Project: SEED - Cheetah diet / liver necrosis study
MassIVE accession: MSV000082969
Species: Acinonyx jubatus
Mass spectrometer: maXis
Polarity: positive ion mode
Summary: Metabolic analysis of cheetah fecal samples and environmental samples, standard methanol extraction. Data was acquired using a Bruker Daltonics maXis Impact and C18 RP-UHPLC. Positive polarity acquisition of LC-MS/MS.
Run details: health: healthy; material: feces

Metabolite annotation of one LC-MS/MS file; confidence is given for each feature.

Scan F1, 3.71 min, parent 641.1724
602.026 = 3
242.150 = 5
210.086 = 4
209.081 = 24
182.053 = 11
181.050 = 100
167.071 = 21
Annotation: Ion C28H33O17+, likely [M+H]+ of C28H32O17; structure open. This ion alone may not settle the call. (p = 0.90).
Peak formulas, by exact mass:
167.071 C9H11O3+
181.050 C9H9O4+
209.081 C11H13O4+

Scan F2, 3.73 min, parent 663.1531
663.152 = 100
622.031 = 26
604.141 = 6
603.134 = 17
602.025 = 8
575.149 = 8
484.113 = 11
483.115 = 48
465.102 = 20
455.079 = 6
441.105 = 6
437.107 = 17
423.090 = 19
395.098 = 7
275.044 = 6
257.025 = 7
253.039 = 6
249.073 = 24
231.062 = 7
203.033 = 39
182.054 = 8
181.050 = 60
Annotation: Ion C28H32NaO17+, likely [M+Na]+ of C28H32O17; structure open. (p = 0.94).
Peak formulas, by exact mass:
181.050 C9H9O4+
249.073 C11H14NaO5+
395.098 C18H19O10+
423.090 C17H20NaO11+
437.107 C18H22NaO11+
441.105 C19H21O12+
483.115 C21H23O13+
603.134 C26H28NaO15+ (C2H4O2 lost)
663.152 C28H32NaO17+ (precursor)

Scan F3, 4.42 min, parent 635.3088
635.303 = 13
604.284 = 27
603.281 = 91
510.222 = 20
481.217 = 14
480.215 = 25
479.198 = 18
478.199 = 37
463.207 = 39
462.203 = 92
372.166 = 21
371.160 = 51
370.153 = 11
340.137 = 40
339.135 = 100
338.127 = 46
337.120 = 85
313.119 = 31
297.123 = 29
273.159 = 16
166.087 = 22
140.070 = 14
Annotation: Ion C34H43N4O8+, likely [M+H]+ of C34H42N4O8; structure open. Class: Tetrapyrroles and derivatives. (p = 0.95).
Possible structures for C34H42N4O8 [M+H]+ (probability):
CCC1=C(C)C(Cc2[nH]c(C3c4[nH]c(CC5NC(=O)C(C)=C5CCO)c(C)c4C(=O)C3C(=O)OC)c(CCC(=O)O)c2C)NC1=O (in silico) (0.21)
something else (0.79)
Peak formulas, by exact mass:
140.070 C5H8N4O+•
166.087 C9H12NO2+
297.123 C17H17N2O3+
313.119 C17H17N2O4+
337.120 C19H17N2O4+
338.127 C19H18N2O4+•
339.135 C19H19N2O4+
370.153 C20H22N2O5+•
371.160 C20H23N2O5+
462.203 C26H28N3O5+
478.199 C26H28N3O6+
480.215 C26H30N3O6+
603.281 C33H39N4O7+ (CH4O lost)
635.303 C34H43N4O8+ (precursor)

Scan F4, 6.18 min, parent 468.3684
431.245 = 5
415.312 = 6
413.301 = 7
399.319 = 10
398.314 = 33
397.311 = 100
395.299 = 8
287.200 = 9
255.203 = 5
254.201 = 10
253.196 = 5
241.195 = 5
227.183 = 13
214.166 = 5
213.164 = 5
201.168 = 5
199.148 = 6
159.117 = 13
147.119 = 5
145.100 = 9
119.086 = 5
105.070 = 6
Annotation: [M+NH4]+ of C27H46O5: trihydroxycholestanoic acid, CC(CCCC(C)C1CCC2C3C(O)CC4CC(O)CCC4(C)C3CC(O)C12C)C(=O)O, or an isomer much like it. Class: Steroids and steroid derivatives. (p = 0.90).
Possible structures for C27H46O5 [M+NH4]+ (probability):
trihydroxycholestanoic acid, CC(CCCC(C)C1CCC2C3C(O)CC4CC(O)CCC4(C)C3CC(O)C12C)C(=O)O (0.11)
CCCC1C(O)C2C(CC(O)C3(C)C(C(C)CCC(=O)O)CCC23)C2(C)CCC(O)CC12 (0.05)
1beta,3alpha,7alpha-trihydroxy-5beta-cholestan-26-oic acid, CC(CCCC(C)C1CCC2C3C(O)CC4CC(O)CC(O)C4(C)C3CCC12C)C(=O)O (0.04)
CC(CCCC(C)C1C(O)CC2C3C(O)CC4CC(O)CCC4(C)C3CCC21C)C(=O)O (0.04)
something else (0.76)
Peak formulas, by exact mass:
105.070 C8H9+
119.086 C9H11+
159.117 C12H15+
199.148 C15H19+
213.164 C16H21+
241.195 C18H25+
253.196 C19H25+
397.311 C27H41O2+ (H9NO3 lost)

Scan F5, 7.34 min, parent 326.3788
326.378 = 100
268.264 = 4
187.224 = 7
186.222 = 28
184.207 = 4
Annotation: Ion formula C22H48N+; adduct and structure open. (p = 1.00).
Peak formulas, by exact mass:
184.207 C12H26N+
186.222 C12H28N+
326.378 C22H48N+ (precursor)
